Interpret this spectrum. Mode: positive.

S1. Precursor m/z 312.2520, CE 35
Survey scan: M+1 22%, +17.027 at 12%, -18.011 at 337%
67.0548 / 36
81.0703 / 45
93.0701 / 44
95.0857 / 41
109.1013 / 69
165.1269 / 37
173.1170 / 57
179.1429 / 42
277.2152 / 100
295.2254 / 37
Composition C18H34NO3+; not identified further. Estimated probability 1.00. Elutes at 1.7 min.
Assigned peaks: 67.0548 C5H7+ | 81.0703 C6H9+ | 93.0701 C7H9+ | 95.0857 C7H11+ | 109.1013 C8H13+ | 165.1269 C11H17O+ | 173.1170 C9H17O3+ | 179.1429 C12H19O+ | 277.2152 C18H29O2+ loss of H2O + NH3 | 295.2254 C18H31O3+ loss of NH3

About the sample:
Source: Mus musculus
Instrument: Thermo Q Exactive Orbitrap
Time: embryonic day 15
Genotype: Akita diabetic dam
Treatment: 13C-glucose infusion of dam for 3 hours
Health: diabetic pregnancy (hyperglycemic)
Material: maternal serum
This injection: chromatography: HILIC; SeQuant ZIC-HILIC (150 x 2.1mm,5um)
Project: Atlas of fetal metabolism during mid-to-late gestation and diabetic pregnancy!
